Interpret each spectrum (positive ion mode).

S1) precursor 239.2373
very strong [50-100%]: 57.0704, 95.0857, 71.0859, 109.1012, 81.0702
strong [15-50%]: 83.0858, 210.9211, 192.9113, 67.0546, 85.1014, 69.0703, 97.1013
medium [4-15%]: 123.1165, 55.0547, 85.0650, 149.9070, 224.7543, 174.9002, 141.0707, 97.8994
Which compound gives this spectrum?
Ion formula C16H31O+; adduct and structure open. Confidence 1.00. It comes off at 6.4 min.
Fragment ions: m/z 55.0547 C4H7+ (loss of C12H24O) | m/z 57.0704 C4H9+ (loss of C12H22O) | m/z 67.0546 C5H7+ (loss of C11H24O) | m/z 69.0703 C5H9+ (loss of C11H22O) | m/z 71.0859 C5H11+ (loss of C11H20O) | m/z 81.0702 C6H9+ (loss of C10H22O) | m/z 83.0858 C6H11+ (loss of C10H20O) | m/z 85.0650 C5H9O+ (loss of C11H22) | m/z 85.1014 C6H13+ (loss of C10H18O) | m/z 95.0857 C7H11+ (loss of C9H20O) | m/z 97.1013 C7H13+ (loss of C9H18O) | m/z 109.1012 C8H13+ (loss of C8H18O) | m/z 123.1165 C9H15+ (loss of C7H16O)

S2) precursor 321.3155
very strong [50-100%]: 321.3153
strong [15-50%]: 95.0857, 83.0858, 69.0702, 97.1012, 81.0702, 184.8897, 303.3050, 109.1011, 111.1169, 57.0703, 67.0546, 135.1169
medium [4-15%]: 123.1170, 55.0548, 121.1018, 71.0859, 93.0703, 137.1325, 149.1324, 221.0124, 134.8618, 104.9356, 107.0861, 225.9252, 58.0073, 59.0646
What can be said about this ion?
Ion formula C22H41O+; adduct and structure open. Confidence 1.00. It comes off at 7.4 min.
Fragment ions: m/z 55.0548 C4H7+ | m/z 57.0703 C4H9+ | m/z 67.0546 C5H7+ | m/z 69.0702 C5H9+ | m/z 71.0859 C5H11+ | m/z 81.0702 C6H9+ | m/z 83.0858 C6H11+ | m/z 93.0703 C7H9+ | m/z 95.0857 C7H11+ | m/z 97.1012 C7H13+ | m/z 107.0861 C8H11+ | m/z 109.1011 C8H13+ | m/z 111.1169 C8H15+ | m/z 121.1018 C9H13+ | m/z 123.1170 C9H15+ (loss of C13H26O) | m/z 135.1169 C10H15+ (loss of C12H26O) | m/z 137.1325 C10H17+ (loss of C12H24O) | m/z 149.1324 C11H17+ (loss of C11H24O) | m/z 303.3050 C22H39+ (loss of H2O) | m/z 321.3153 precursor

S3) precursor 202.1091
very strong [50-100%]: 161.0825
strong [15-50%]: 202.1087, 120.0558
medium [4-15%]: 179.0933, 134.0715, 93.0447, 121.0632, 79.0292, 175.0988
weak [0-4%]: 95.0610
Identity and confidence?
Ion formula C10H12N5+; adduct and structure open. Confidence 1.00. It comes off at 7.9 min.
Fragment ions: m/z 79.0292 C4H3N2+ (loss of C6H9N3) | m/z 93.0447 C5H5N2+ (loss of C5H7N3) | m/z 120.0558 C6H6N3+ (loss of C4H6N2) | m/z 134.0715 C7H8N3+ (loss of C3H4N2) | m/z 161.0825 C8H9N4+ (loss of C2H3N) | m/z 175.0988 C9H11N4+ (loss of HCN) | m/z 202.1087 precursor

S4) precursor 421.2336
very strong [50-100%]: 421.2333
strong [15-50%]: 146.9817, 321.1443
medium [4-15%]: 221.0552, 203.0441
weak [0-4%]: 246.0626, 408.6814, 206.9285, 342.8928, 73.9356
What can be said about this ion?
Likely formula C18H39O7P ([M+Na]+, ion C18H39NaO7P+). Likely class: Organic phosphoric acids and derivatives. Confidence 0.99. It comes off at 5.5 min.
Fragment ions: m/z 146.9817 C2H5NaO4P+ | m/z 203.0441 C6H13NaO4P+ | m/z 221.0552 C6H15NaO5P+ | m/z 321.1443 C12H27NaO6P+ (loss of C6H12O) | m/z 421.2333 precursor
Structure candidates for C18H39O7P [M+Na]+, most likely first: Tri(butoxyethyl)phosphate, CCCCOCCOP(=O)(OCCOCCCC)OCCOCCCC: 0.17 | none of these: 0.83

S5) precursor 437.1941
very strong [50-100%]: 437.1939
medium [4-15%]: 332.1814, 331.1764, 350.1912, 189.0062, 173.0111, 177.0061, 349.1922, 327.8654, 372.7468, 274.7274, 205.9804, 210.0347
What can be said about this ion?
No annotation. It comes off at 6.7 min.

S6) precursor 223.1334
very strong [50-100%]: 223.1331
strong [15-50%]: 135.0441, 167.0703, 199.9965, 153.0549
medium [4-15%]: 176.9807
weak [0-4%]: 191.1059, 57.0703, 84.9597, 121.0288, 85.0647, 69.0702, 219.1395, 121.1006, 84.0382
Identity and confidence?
Ion formula C13H19O3+; adduct and structure open. Confidence 0.99. It comes off at 5.1 min.
Fragment ions: m/z 57.0703 C4H9+ (loss of C9H10O3) | m/z 69.0702 C5H9+ (loss of C8H10O3) | m/z 85.0647 C5H9O+ (loss of C8H10O2) | m/z 121.0288 C7H5O2+ (loss of C6H14O) | m/z 121.1006 C9H13+ (loss of C4H6O3) | m/z 135.0441 C8H7O2+ (loss of C5H12O) | m/z 153.0549 C8H9O3+ (loss of C5H10) | m/z 167.0703 C9H11O3+ (loss of C4H8) | m/z 191.1059 C12H15O2+ (loss of CH4O) | m/z 223.1331 precursor

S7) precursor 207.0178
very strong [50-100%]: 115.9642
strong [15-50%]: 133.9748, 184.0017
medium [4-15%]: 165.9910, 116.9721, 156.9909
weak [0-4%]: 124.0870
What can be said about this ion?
No confident match or formula. It comes off at 7.3 min.

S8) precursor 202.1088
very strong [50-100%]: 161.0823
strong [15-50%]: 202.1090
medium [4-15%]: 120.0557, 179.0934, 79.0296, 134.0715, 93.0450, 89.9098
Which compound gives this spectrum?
Ion formula C10H12N5+; adduct and structure open. Confidence 1.00. It comes off at 8.9 min.
Fragment ions: m/z 79.0296 C4H3N2+ (loss of C6H9N3) | m/z 93.0450 C5H5N2+ (loss of C5H7N3) | m/z 120.0557 C6H6N3+ (loss of C4H6N2) | m/z 134.0715 C7H8N3+ (loss of C3H4N2) | m/z 161.0823 C8H9N4+ (loss of C2H3N) | m/z 202.1090 precursor

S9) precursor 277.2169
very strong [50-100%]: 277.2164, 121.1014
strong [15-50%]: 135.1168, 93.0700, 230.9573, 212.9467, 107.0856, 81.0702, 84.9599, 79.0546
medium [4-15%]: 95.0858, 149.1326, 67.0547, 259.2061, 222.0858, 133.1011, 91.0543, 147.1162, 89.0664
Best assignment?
Ion formula C18H29O2+; adduct and structure open. Confidence 1.00. It comes off at 5.2 min.
Fragment ions: m/z 67.0547 C5H7+ | m/z 79.0546 C6H7+ (loss of C12H22O2) | m/z 81.0702 C6H9+ (loss of C12H20O2) | m/z 91.0543 C7H7+ (loss of C11H22O2) | m/z 93.0700 C7H9+ (loss of C11H20O2) | m/z 95.0858 C7H11+ (loss of C11H18O2) | m/z 107.0856 C8H11+ (loss of C10H18O2) | m/z 121.1014 C9H13+ (loss of C9H16O2) | m/z 133.1011 C10H13+ (loss of C8H16O2) | m/z 135.1168 C10H15+ (loss of C8H14O2) | m/z 147.1162 C11H15+ (loss of C7H14O2) | m/z 149.1326 C11H17+ (loss of C7H12O2) | m/z 259.2061 C18H27O+ (loss of H2O) | m/z 277.2164 precursor

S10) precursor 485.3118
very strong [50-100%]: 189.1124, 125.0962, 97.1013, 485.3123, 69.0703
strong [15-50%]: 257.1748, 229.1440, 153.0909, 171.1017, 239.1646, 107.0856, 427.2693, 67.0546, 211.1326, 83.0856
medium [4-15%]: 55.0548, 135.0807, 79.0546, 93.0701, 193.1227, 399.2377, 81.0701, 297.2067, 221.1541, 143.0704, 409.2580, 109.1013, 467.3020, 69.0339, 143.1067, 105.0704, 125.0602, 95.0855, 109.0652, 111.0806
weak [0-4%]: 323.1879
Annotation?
Best ion formula, uncertain: C26H45O8+. Confidence 0.69. It comes off at 5.1 min.
Fragment ions: m/z 55.0548 C4H7+ | m/z 67.0546 C5H7+ | m/z 69.0339 C4H5O+ | m/z 69.0703 C5H9+ | m/z 79.0546 C6H7+ | m/z 81.0701 C6H9+ | m/z 83.0856 C6H11+ | m/z 93.0701 C7H9+ | m/z 95.0855 C7H11+ | m/z 97.1013 C7H13+ | m/z 105.0704 C8H9+ | m/z 107.0856 C8H11+ | m/z 109.0652 C7H9O+ | m/z 109.1013 C8H13+ | m/z 111.0806 C7H11O+ | m/z 125.0602 C7H9O2+ | m/z 125.0962 C8H13O+ | m/z 135.0807 C9H11O+ | m/z 143.0704 C7H11O3+ | m/z 143.1067 C8H15O2+ | m/z 153.0909 C9H13O2+ | m/z 171.1017 C9H15O3+ | m/z 189.1124 C9H17O4+ | m/z 193.1227 C12H17O2+ | m/z 211.1326 C12H19O3+ | m/z 221.1541 C14H21O2+ | m/z 229.1440 C12H21O4+ | m/z 239.1646 C14H23O3+ | m/z 257.1748 C14H25O4+ | m/z 297.2067 C17H29O4+ (loss of C9H16O4) | m/z 399.2377 C21H35O7+ (loss of C5H10O) | m/z 409.2580 C23H37O6+ (loss of C3H8O2) | m/z 427.2693 C23H39O7+ (loss of C3H6O) | m/z 467.3020 C26H43O7+ (loss of H2O) | m/z 485.3123 precursor

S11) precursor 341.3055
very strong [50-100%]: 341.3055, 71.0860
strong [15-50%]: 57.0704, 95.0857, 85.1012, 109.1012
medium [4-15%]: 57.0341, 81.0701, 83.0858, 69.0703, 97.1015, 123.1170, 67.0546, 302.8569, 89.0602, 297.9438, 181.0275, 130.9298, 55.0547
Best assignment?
Ion formula C21H41O3+; adduct and structure open. Confidence 1.00. It comes off at 6.8 min.
Fragment ions: m/z 55.0547 C4H7+ | m/z 57.0341 C3H5O+ | m/z 57.0704 C4H9+ | m/z 67.0546 C5H7+ | m/z 69.0703 C5H9+ | m/z 71.0860 C5H11+ | m/z 81.0701 C6H9+ | m/z 83.0858 C6H11+ | m/z 85.1012 C6H13+ | m/z 95.0857 C7H11+ | m/z 97.1015 C7H13+ | m/z 109.1012 C8H13+ | m/z 123.1170 C9H15+ | m/z 341.3055 precursor

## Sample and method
Organism or sample type: Homo sapiens
Mass spectrometer: Q Exactive
Study design: Pilot metabolomics of people with rheumatoid arthritis on a diet intervention. Feces, blood plasma and blood serum were sampled before (day -14), at start (day 0) and after (day +14) the diet.
Clinical group: rheumatoid arthritis
Time: 14 days before diet
Material: blood serum
Treatment: Rox diet
Dataset: Pilot Data - Human Rheumatoid arthritis
